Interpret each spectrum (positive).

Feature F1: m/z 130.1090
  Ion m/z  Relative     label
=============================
   60.056       999
   71.061       372 C3H7N2+ (CH5N3 lost)
   84.044        23
   84.081       639
   85.051       233
   85.084        38
   88.087       206 C3H10N3+ (CH2N2 lost)
  113.082       118 C4H9N4+ (NH3 lost)
  130.109       688 C4H12N5+ (precursor)
-> Ion C4H12N5+, likely [M+H]+ of C4H11N5; structure open. Likely class: Organonitrogen compounds. Elutes at 15 s.

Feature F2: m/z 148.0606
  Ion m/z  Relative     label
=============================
   56.050        72 C3H6N+ (C2H4O4 lost)
   84.044       999 C4H6NO+ (CH2O2 + H2O lost)
   84.081       401
   85.048        50
   88.039        76
  102.055       307 C4H8NO2+ (CH2O2 lost)
  104.053        46
  130.050       285 C5H8NO3+ (H2O lost)
  130.087       149
  148.061        61 C5H10NO4+ (precursor)
-> [M+H]+ of C5H9NO4. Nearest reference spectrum glutamic acid, C(CC(N)C(=O)O)C(=O)O; the fit is partial, so an isomer is as likely. Class: Organic acids and derivatives / Carboxylic acids and derivatives. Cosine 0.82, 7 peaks. Elutes at 15 s.

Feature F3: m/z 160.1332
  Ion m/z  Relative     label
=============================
   55.055       102   C4H7+
   60.081       296 C3H10N+
   70.065       100 C4H8N+ (C4H10O2 lost)
   96.081        67 C6H10N+ (C2H8O2 lost)
   98.060        69 C5H8NO+ (C3H10O lost)
  101.060       429 C5H9O2+ (C3H9N lost)
  114.091        52 C6H12NO+ (C2H6O lost)
  116.071        67 C5H10NO2+ (C3H8 lost)
  142.086        54
  160.133       999 C8H18NO2+ (precursor)
-> The ion is C8H18NO2+. Elutes at 17 s.

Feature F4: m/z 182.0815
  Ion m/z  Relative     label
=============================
   87.044        60
   96.044        63
  113.964        67
  119.049       222 C8H7O+ (CH5NO2 lost)
  123.044       377 C7H7O2+ (C2H5NO lost)
  136.076       999 C8H10NO+ (CH2O2 lost)
  137.079        92
  147.044       195 C9H7O2+ (H2O + NH3 lost)
  165.055       404 C9H9O3+ (NH3 lost)
  182.081       110 C9H12NO3+ (precursor)
-> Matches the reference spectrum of Tyrosine. Formula C9H11NO3, ion [M+H]+, structure c1(O)ccc(CC(N)C(=O)O)cc1. Compound class: Carboxylic acids and derivatives. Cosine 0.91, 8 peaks. Elutes at 17 s.

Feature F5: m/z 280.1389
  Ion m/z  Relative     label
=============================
   72.081       213 C4H10N+
   84.081       131 C5H10N+
  118.086       233 C5H12NO2+
  130.087       185 C6H12NO2+
  196.097       115 C10H14NO3+ (CH8O4 lost)
  216.123       478 C10H18NO4+ (CH2O2 + H2O lost)
  234.133       155 C10H20NO5+ (CH2O2 lost)
  244.118       476 C11H18NO5+ (2 H2O lost)
  262.128       999 C11H20NO6+ (H2O lost)
  263.132       147
-> Ion C11H22NO7+, likely [M+H]+ of C11H21NO7; structure open. Likely class: Carboxylic acids and derivatives. Elutes at 17 s.
Candidates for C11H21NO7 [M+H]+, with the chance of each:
- N-(1-Deoxy-1-fructosyl)valine, CC(C)C(NCC1(O)OC(CO)C(O)C1O)C(=O)O, p=0.16
- CC(C)C(NCC(=O)C(O)C(O)C(O)CO)C(=O)O, p=0.08
- N-(1-deoxy-fructopyranos-1-yl)-valine betaine, CC(C)C(NCC1(O)OCC(O)C(O)C1O)C(=O)O, p=0.07
- none of these, p=0.69

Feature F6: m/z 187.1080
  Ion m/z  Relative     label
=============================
   70.065       208  C4H8N+
   72.081       135 C4H10N+
   84.081       145 C5H10N+
  100.076        80 C5H10NO+ (C3H5NO2 lost)
  116.071       999 C5H10NO2+ (C3H5NO lost)
  117.074        57
  128.071       377 C6H10NO2+ (C2H5NO lost)
  130.086       132 C6H12NO2+ (C2H3NO lost)
  142.086       166 C7H12NO2+ (CH3NO lost)
  187.108       145 C8H15N2O3+ (precursor)
-> Ion C8H15N2O3+, likely [M+H]+ of C8H14N2O3; structure open. Likely class: Carboxylic acids and derivatives. Elutes at 18 s.
Candidates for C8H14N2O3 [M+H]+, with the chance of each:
- Alanyl-proline, CC(N)C(=O)N1CCCC1C(=O)O, p=0.47
- 1-[2-(methylamino)acetyl]pyrrolidine-2-carboxylic acid, CNCC(=O)N1CCCC1C(=O)O, p=0.04
- none of these, p=0.49

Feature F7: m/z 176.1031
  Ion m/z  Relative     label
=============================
   70.065       662  C4H8N+
   88.039       272
  113.071       616 C5H9N2O+ (CH5NO2 lost)
  114.055       142 C5H8NO2+ (CH6N2O lost)
  115.087       235 C5H11N2O+ (CH3NO2 lost)
  116.034        85
  116.071       177 C5H10NO2+ (CH4N2O lost)
  134.045       215
  159.076       999 C6H11N2O3+ (NH3 lost)
  160.080        76
-> Level 3: C6H13N3O3 | [M+H]+ | Citrulline or isomer | NC(=O)NCCCC(N)C(=O)O. Compound class: Organic acids and derivatives > Carboxylic acids and derivatives. Elutes at 18 s.

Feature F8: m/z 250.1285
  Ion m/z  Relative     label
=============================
   72.081       258 C4H10N+
   84.081       181 C5H10N+
  131.058       115
  168.102       221 C9H14NO2+ (CH6O4 lost)
  186.113       999 C9H16NO3+ (CH2O2 + H2O lost)
  187.116       109
  204.123       316 C9H18NO4+ (CH2O2 lost)
  214.108       441 C10H16NO4+ (2 H2O lost)
  232.118       852 C10H18NO5+ (H2O lost)
  233.121        96
-> Ion C10H20NO6+, likely [M+H]+ of C10H19NO6; structure open. Likely class: Carboxylic acids and derivatives. Elutes at 19 s.
Candidates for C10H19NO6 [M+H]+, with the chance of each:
- CC(C)C(NCC1(O)OCC(O)C1O)C(=O)O (in silico), p=0.14
- CC(C)C(NCC(=O)C(O)C(O)CO)C(=O)O, p=0.13
- O=C(O)CCCCNCC1(O)OCC(O)C1O, p=0.04
- none of these, p=0.69

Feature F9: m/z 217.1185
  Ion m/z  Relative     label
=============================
   70.065       149 C4H8N+ pyrrolinium (proline/pyrrolidine immonium)
   72.081        89 C4H10N+
   74.060       383 C3H8NO+
   84.081        45 C5H10N+
   86.096       115 C5H12N+
  116.071       999 C5H10NO2+ (piece *N1CCCC1C(=O)O)
  117.074        58
  172.097        45 C8H14NO3+ (CH3NO lost)
  199.108        71 C9H15N2O3+ (H2O lost)
  217.118       181 C9H17N2O4+ (precursor)
-> Putatively H-thr-pro-oh (C9H16N2O4, [M+H]+): CC(O)C(N)C(=O)N1CCCC1C(=O)O. Class: Organic acids and derivatives > Carboxylic acids and derivatives. Elutes at 19 s.

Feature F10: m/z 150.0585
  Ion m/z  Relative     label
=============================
   56.050       999 C3H6N+ (C2H6O2S lost)
   61.011       311 C2H5S+ (C3H7NO2 lost)
   74.024        43 C2H4NO2+ (C3H8S lost)
   74.060        76 C3H8NO+ (C2H4OS lost)
   87.026       101 C4H7S+ (CH5NO2 lost)
  102.055       285 C4H8NO2+ (CH4S lost)
  104.053       993 C4H10NS+ (CH2O2 lost)
  105.056        48
  133.032       748 C5H9O2S+ (NH3 lost)
  150.058       123 C5H12NO2S+ (precursor)
-> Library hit: Methionine; C5H11NO2S; [M+H]+; CSCCC(N)C(=O)O. Compound class: Carboxylic acids and derivatives. Elutes at 19 s.

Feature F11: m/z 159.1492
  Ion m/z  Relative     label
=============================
   86.060       113 C4H8NO+ (piece *CNC(=O)CC)
   86.096       999 C5H12N+ (piece *CCCCCN)
   87.100        60
   98.060        53
  101.060        65
  113.964       109
  142.087        61
  142.123       526 C8H16NO+ (NH3 lost)
  143.126        53
  159.149       464 C8H19N2O+ (precursor)
-> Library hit: C3:0 Cadaverine; C8H18N2O; [M+H]+; CCC(=O)NCCCCCN. Elutes at 20 s.

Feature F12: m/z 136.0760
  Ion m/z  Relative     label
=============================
   73.029        41
   87.100        51
   91.054       999 C7H7+ (CH3NO lost)
   92.058        91
   94.040        45
  110.035        58
  118.065        43 C8H8N+ (H2O lost)
  119.049       617 C8H7O+ (NH3 lost)
  120.053        51
  136.076       737 C8H10NO+ (precursor)
-> The ion is C8H10NO+. May be an in-source fragment. Elutes at 21 s.

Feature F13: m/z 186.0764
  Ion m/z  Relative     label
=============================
   70.065       464  C4H8N+
   84.044       843 C4H6NO+
  116.071       973 C5H10NO2+ (C3H2O2 lost)
  128.071       999 C6H10NO2+ (C2H2O2 lost)
  140.071       979 C7H10NO2+ (CH2O2 lost)
  142.086       363 C7H12NO2+ (CO2 lost)
  149.071       344
  158.081       550 C7H12NO3+ (CO lost)
  170.081       986
  186.076       500 C8H12NO4+ (precursor)
-> The ion is C8H12NO4+. Elutes at 22 s.
Candidates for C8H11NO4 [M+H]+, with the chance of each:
- 1-(2-oxopropanoyl)pyrrolidine-2-carboxylic acid, CC(=O)C(=O)N1CCCC1C(=O)O, p=0.14
- none of these, p=0.86

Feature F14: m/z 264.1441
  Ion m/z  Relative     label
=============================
   86.096       247 C5H12N+
  131.058       134
  132.102        98 C6H14NO2+
  182.118       157 C10H16NO2+ (CH6O4 lost)
  200.128       965 C10H18NO3+ (CH2O2 + H2O lost)
  201.132       109
  218.139       320 C10H20NO4+ (CH2O2 lost)
  228.123       562 C11H18NO4+ (2 H2O lost)
  246.133       999 C11H20NO5+ (H2O lost)
  247.137       150
-> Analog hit: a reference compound | CC(C)CC(NC(C=O)C(O)C(O)C(O)CO)C(=O)O | [M+H]+ | delta -30.0106 | -CH2O. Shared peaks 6, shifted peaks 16. Likely C11H21NO6, observed as [M+H]+. The formula is firmer than the structure. Elutes at 22 s.

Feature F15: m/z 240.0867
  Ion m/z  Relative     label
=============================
   55.055        94   C4H7+
   70.065        46  C4H8N+
   83.049        41  C5H7O+
   84.081        48 C5H10N+
  101.060       206 C5H9O2+
  111.044        41 C6H7O2+
  112.039        40
  140.034       999 C6H6NO3+
  141.038        72
  240.087        97 C11H14NO5+ (precursor)
-> Ion C11H14NO5+, likely [M+H]+ of C11H13NO5; structure open. Likely class: Pyridines and derivatives. Elutes at 23 s.

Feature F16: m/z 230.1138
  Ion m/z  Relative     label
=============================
   70.065       178  C4H8N+
   72.081        84 C4H10N+
   81.034        83  C5H5O+
   86.060        82 C4H8NO+
   86.096        82 C5H12N+
  100.076       106 C5H10NO+
  115.087        97 C5H11N2O+
  159.076        81 C6H11N2O3+ (C3H5NO lost)
  184.108       139 C8H14N3O2+ (CH2O2 lost)
  230.113       999 C9H16N3O4+ (precursor)
-> Ion C9H16N3O4+, likely [M+H]+ of C9H15N3O4; structure open. Elutes at 23 s.

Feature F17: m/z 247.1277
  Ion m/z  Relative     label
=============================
   72.081       507 C4H10N+
   84.045       434 C4H6NO+
   86.097       641 C5H12N+
   99.044       323 C5H7O2+
  118.086       468 C5H12NO2+
  132.102       172 C6H14NO2+
  183.113       999 C9H15N2O2+ (CH2O2 + H2O lost)
  200.129       396
  228.123       181
  229.118       464 C10H17N2O4+ (H2O lost)
-> Ion C10H19N2O5+, likely [M+H]+ of C10H18N2O5; structure open. Likely class: Carboxylic acids and derivatives. Elutes at 23 s.
Candidates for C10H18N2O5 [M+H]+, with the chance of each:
- H-glu-val-oh, CC(C)C(NC(=O)C(N)CCC(=O)O)C(=O)O, p=0.49
- gamma-glutamylvaline, CC(C)C(NC(=O)CCC(N)C(=O)O)C(=O)O, p=0.09
- none of these, p=0.42

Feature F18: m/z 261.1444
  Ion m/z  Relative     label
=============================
   84.081       249 C5H10N+
   86.097       999 C5H12N+
   98.060       110
  107.049        68  C7H7O+
  130.087       134 C6H12NO2+
  148.061       187 C5H10NO4+
  157.061       107
  191.139        61
  216.033        61
  261.145       115 C11H21N2O5+ (precursor)
-> Formula C11H20N2O5, ion [M+H]+. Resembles Leu-Glu (CC(C)CC(N)C(=O)NC(CCC(=O)O)C(=O)O) but not peak for peak; possibly an isomer. Compound class: Organic acids and derivatives / Carboxylic acids and derivatives. Elutes at 23 s.

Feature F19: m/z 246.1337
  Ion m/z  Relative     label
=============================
   70.065       220  C4H8N+
   72.081       232 C4H10N+
   86.097       541 C5H12N+
  131.058       237
  182.118       217 C10H16NO2+ (CH2O2 + H2O lost)
  183.113       423
  200.129       999 C10H18NO3+ (CH2O2 lost)
  228.123       513 C11H18NO4+ (H2O lost)
  229.118       183
  246.134       424 C11H20NO5+ (precursor)
-> The ion is C11H20NO5+. Likely class: Carboxylic acids and derivatives. Elutes at 24 s.

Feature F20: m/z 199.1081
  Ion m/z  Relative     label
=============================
  120.081       587 C8H10N+ (CH5NO3 lost)
  128.071       584 C6H10NO2+ (C3H5NO lost)
  136.076       963 C8H10NO+ (CH5NO2 lost)
  139.051       937 C6H7N2O2+ (C3H8O lost)
  154.086       286 C8H12NO2+ (CH3NO lost)
  163.087       899 C9H11N2O+ (2 H2O lost)
  164.071       364 C9H10NO2+ (H2O + NH3 lost)
  181.097       748 C9H13N2O2+ (H2O lost)
  182.082       330 C9H12NO3+ (NH3 lost)
  199.108       999 C9H15N2O3+ (precursor)
-> Ion C9H15N2O3+, likely [M+H]+ of C9H14N2O3; structure open. Elutes at 24 s.

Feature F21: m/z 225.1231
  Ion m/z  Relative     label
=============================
   70.065       331  C4H8N+
   84.081       860 C5H10N+
  167.070       758 C9H11O3+ (C2H6N2 lost)
  178.087       841 C10H12NO2+ (CH5NO lost)
  179.090       355
  179.118       354 C10H15N2O+ (CH2O2 lost)
  206.081       277
  208.097       278 C11H14NO3+ (NH3 lost)
  209.092       412 C10H13N2O3+ (CH4 lost)
  225.123       999 C11H17N2O3+ (precursor)
-> Ion C11H17N2O3+, likely [M+H]+ of C11H16N2O3; structure open. Elutes at 24 s.

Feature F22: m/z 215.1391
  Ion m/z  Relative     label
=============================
   55.055        49   C4H7+
   70.065       149 C4H8N+ pyrrolinium (proline/pyrrolidine immonium)
   72.081       999 C4H10N+ valine immonium
   73.084        21
   84.081        22 C5H10N+
  116.071       938 C5H10NO2+ (piece *N1CCCC1C(=O)O)
  117.074        49
  118.086        22 C5H12NO2+ (C5H7NO lost)
  215.139       106 C10H19N2O3+ (precursor)
-> Putatively Valylproline (C10H18N2O3, [M+H]+): C(C)(C)C(N)C(=O)N1CCCC1C(=O)O. Class: Organic acids and derivatives > Carboxylic acids and derivatives. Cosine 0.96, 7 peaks. Elutes at 25 s.

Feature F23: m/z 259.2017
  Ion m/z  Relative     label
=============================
   70.065        99  C4H8N+
   84.081       419 C5H10N+
   86.096       152 C5H12N+
  126.092       139 C7H12NO+
  127.050       231 C5H7N2O2+
  130.087       294 C6H12NO2+
  146.027        61
  200.129        57 C10H18NO3+ (C3H9N lost)
  215.139        64 C10H19N2O3+ (C3H8 lost)
  259.202       999 C13H27N2O3+ (precursor)
-> The ion is C13H27N2O3+. Likely class: Carboxylic acids and derivatives. Elutes at 26 s.

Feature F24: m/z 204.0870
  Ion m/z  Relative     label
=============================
   84.044       103 C4H6NO+
   98.060       281 C5H8NO+
  116.071       130 C5H10NO2+ (C3H4O3 lost)
  130.050       250 C5H8NO3+ (C3H6O2 lost)
  140.071        57 C7H10NO2+ (CH2O2 + H2O lost)
  144.066       999 C6H10NO3+ (C2H4O2 lost)
  145.069        81
  148.061        74 C5H10NO4+ (C3H4O lost)
  158.081        60 C7H12NO3+ (CH2O2 lost)
  162.076        67 C6H12NO4+ (C2H2O lost)
-> Ion C8H14NO5+, likely [M+H]+ of C8H13NO5; structure open. Likely class: Carboxylic acids and derivatives. Elutes at 26 s.

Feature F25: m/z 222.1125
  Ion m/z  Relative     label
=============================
   70.065       163  C4H8N+
  107.049       999  C7H7O+
  108.044       388 C6H6NO+
  116.071       978 C5H10NO2+
  178.050       195 C9H8NO3+ (C3H8 lost)
  178.086       121 C10H12NO2+ (C2H4O lost)
  205.097        93
  206.045       192
  206.093       128
  222.112       383 C12H16NO3+ (precursor)
-> Ion C12H16NO3+, likely [M+H]+ of C12H15NO3; structure open. Elutes at 27 s.

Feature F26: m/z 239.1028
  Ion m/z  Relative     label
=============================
   84.081       582 C5H10N+
   85.029       377 C4H5O2+
  136.076       999 C8H10NO+
  140.034       724 C6H6NO3+ (C5H9NO lost)
  165.055       475 C9H9O3+ (C2H6N2O lost)
  175.123       593
  182.082       532 C9H12NO3+ (C2H3NO lost)
  193.098       392 C10H13N2O2+ (CH2O2 lost)
  211.144       391
  239.102       867 C11H15N2O4+ (precursor)
-> Best formula C11H14N2O4 as [M+H]+; not identified further. Elutes at 27 s.

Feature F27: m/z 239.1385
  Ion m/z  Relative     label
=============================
   84.081       614 C5H10N+
   85.028       439 C4H5O2+
  136.076       869 C8H10NO+
  140.035       704 C6H6NO3+ (C6H13N lost)
  165.055       381 C9H9O3+ (C3H10N2 lost)
  175.123       491 C11H15N2+ (CH2O2 + H2O lost)
  182.082       577 C9H12NO3+ (C3H7N lost)
  193.098       372 C10H13N2O2+ (C2H6O lost)
  211.144       378 C11H19N2O2+ (CO lost)
  239.138       999 C12H19N2O3+ (precursor)
-> Best formula C12H18N2O3 as [M+H]+; not identified further. Elutes at 27 s.

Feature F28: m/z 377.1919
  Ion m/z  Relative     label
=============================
   72.081       350 C4H10N+
  116.071       406 C5H10NO2+
  150.091       453 C9H12NO+
  215.139       233 C10H19N2O3+
  216.123       666 C10H18NO4+
  293.150       929 C15H21N2O4+ (CH8O4 lost)
  295.165       882 C15H23N2O4+ (CH6O4 lost)
  341.171       999 C16H25N2O6+ (2 H2O lost)
  343.187       299
  359.181       202 C16H27N2O7+ (H2O lost)
-> Ion C16H29N2O8+, likely [M+H]+ of C16H28N2O8; structure open. Likely class: Carboxylic acids and derivatives. Elutes at 28 s.

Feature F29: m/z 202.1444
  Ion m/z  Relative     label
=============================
   84.045       112 C4H6NO+
   88.039       158 C3H6NO2+
   98.060       161 C5H8NO+
   98.096       407 C6H12N+
  116.107       411 C6H14NO+ (C4H6O2 lost)
  130.050       141 C5H8NO3+ (C5H12 lost)
  144.066       373 C6H10NO3+ (C4H10 lost)
  144.102       999 C7H14NO2+ (C3H6O lost)
  156.138       199 C9H18NO+ (CH2O2 lost)
  184.097       233
-> Ion C10H20NO3+, likely [M+H]+ of C10H19NO3; structure open. Likely class: Carboxylic acids and derivatives. Elutes at 29 s.
Candidates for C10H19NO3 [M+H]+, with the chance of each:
- CCC(C)C(NCCC(C)=O)C(=O)O (in silico), p=0.05
- CC(=O)CC(C)NC(C(=O)O)C(C)C, p=0.05
- CC(=O)CCNC(CC(C)C)C(=O)O (in silico), p=0.04
- none of these, p=0.86

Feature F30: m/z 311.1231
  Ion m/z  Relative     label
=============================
   84.044       577 C4H6NO+
   84.081       327 C5H10N+
  120.081       475 C8H10N+
  132.081       267
  136.076       999 C8H10NO+
  165.055       423 C9H9O3+
  166.086       285 C9H12NO2+
  182.081       747 C9H12NO3+
  247.108       630 C13H15N2O3+ (CH2O2 + H2O lost)
  293.112       318
-> Tentative: alpha-Glutamyl-Tyrosine (C14H18N2O6, [M+H]+), C(CC(=O)O)C(N)C(=O)NC(Cc1ccc(O)cc1)C(=O)O, or a close isomer. Class: Organic acids and derivatives / Carboxylic acids and derivatives. Elutes at 29 s.

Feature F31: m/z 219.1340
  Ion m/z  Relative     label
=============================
   60.045       999 C2H6NO+
   86.097       963 C5H12N+
   87.055       110 C3H7N2O+
  128.107       100 C7H14NO+ (C2H5NO3 lost)
  132.102       960 C6H14NO2+ (C3H5NO2 lost)
  133.105        68
  173.129       899 C8H17N2O2+ (CH2O2 lost)
  174.132        88
  201.124        82 C9H17N2O3+ (H2O lost)
  219.134       186 C9H19N2O4+ (precursor)
-> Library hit: Serylleucine; C9H18N2O4; [M+H]+; CC(C)CC(NC(=O)C(N)CO)C(=O)O. The spectrum does not separate it from Ser-Ile (CCC(C)C(NC(=O)C(N)CO)C(=O)O). Belongs to Organic acids and derivatives > Carboxylic acids and derivatives. Elutes at 30 s.

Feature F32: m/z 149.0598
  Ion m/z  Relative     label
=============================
   79.054       390 C6H7+ (C3H2O2 lost)
   84.044       434
  102.055       145
  103.054       999 C8H7+ (CH2O2 lost)
  104.058        86
  107.049       518 C7H7O+ (C2H2O lost)
  128.019        91
  130.050       123
  131.049       128 C9H7O+ (H2O lost)
  149.060        93 C9H9O2+ (precursor)
-> Ion C9H9O2+, likely [M+H]+ of C9H8O2; structure open. Elutes at 31 s.

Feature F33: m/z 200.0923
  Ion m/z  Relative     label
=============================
   70.065       120  C4H8N+
   86.097       176 C5H12N+
   88.039       999 C3H6NO2+
  130.050       105 C5H8NO3+ (C4H6O lost)
  144.102       358 C7H14NO2+ (C2O2 lost)
  154.086       119 C8H12NO2+ (CH2O2 lost)
  156.066       132 C7H10NO3+ (C2H4O lost)
  159.022       110
  182.082       179 C9H12NO3+ (H2O lost)
  200.092       175 C9H14NO4+ (precursor)
-> The ion is C9H14NO4+. Elutes at 32 s.

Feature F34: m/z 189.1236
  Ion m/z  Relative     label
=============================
   69.070        44   C5H9+
   75.056       260 C2H7N2O+
   86.097       999 C5H12N+
   87.100        59
  132.102       514 C6H14NO2+ (C2H3NO lost)
  133.106        39
  143.118       779 C7H15N2O+ (CH2O2 lost)
  144.121        67
  160.076        45
  172.097        46 C8H14NO3+ (NH3 lost)
-> Ion C8H17N2O3+, likely [M+H]+ of C8H16N2O3; structure open. Likely class: Carboxylic acids and derivatives. Elutes at 32 s.
Candidates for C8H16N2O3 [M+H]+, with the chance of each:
- Gly-Ile, CCC(C)C(NC(=O)CN)C(=O)O, p=0.15
- Gly-Leu, CC(C)CC(NC(=O)CN)C(=O)O, p=0.12
- none of these, p=0.73

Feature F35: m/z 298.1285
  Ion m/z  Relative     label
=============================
  120.081       464 C8H10N+
  131.058       211
  132.081       262 C9H10N+
  198.092       149 C13H12NO+
  234.112       972 C13H16NO3+ (CH2O2 + H2O lost)
  235.116       154
  252.123       163 C13H18NO4+ (CH2O2 lost)
  262.107       793 C14H16NO4+ (2 H2O lost)
  280.118       999 C14H18NO5+ (H2O lost)
  281.122       172
-> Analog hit: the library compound | O=CC(NC(Cc1ccccc1)C(=O)O)C(O)C(O)C(O)CO | [M+H]+ | delta -30.0106 | -CH2O. (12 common, 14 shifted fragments) Likely C14H19NO6, observed as [M+H]+. Treat the relationship as a lead only. Elutes at 33 s.

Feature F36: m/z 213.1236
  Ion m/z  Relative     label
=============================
   70.065       105  C4H8N+
   72.081       476 C4H10N+
   89.060        85 C4H9O2+
  116.071       999 C5H10NO2+ (C5H7NO lost)
  121.076        52 C7H9N2+ (C3H8O3 lost)
  133.076        56 C8H9N2+ (C2H8O3 lost)
  177.102       352 C10H13N2O+ (2 H2O lost)
  195.113       519 C10H15N2O2+ (H2O lost)
  196.117        66
  213.124       428 C10H17N2O3+ (precursor)
-> Ion C10H17N2O3+, likely [M+H]+ of C10H16N2O3; structure open. Elutes at 33 s.
Candidates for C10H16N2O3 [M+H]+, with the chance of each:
- OCCc1cnc(CCO)c(CCO)n1 (in silico), p=0.16
- none of these, p=0.84

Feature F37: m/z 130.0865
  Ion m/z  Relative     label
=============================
   60.056       513
   71.061       158
   84.044       183 C4H6NO+ (C2H6O lost)
   84.081       999 C5H10N+ (CH2O2 lost)
   85.051       112
   86.096       204 C5H12N+ (CO2 lost)
   88.087        93
  103.054       169
  113.964        94
  130.087       551 C6H12NO2+ (precursor)
-> The ion is C6H12NO2+. Elutes at 33 s.

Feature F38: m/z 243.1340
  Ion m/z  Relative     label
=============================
   70.065       125  C4H8N+
   84.044       767 C4H6NO+
   84.081       104 C5H10N+
   86.096       999 C5H12N+
  121.065       235
  129.066       440 C5H9N2O2+
  132.102       526 C6H14NO2+
  197.129       979 C10H17N2O2+ (CH2O2 lost)
  198.132       115
  243.134       186 C11H19N2O4+ (precursor)
-> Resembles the [M+H]+ spectrum of Pyroglutamylvaline (CC(C)C(NC(=O)C1CCC(=O)N1)C(=O)O, m/z 229.1183); the precursor differs by +CH2. (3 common, 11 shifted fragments) So [M+H]+ of C11H18N2O4. Reads as one more CH2 (methylated form or homolog). The formula is firmer than the structure. Elutes at 34 s.
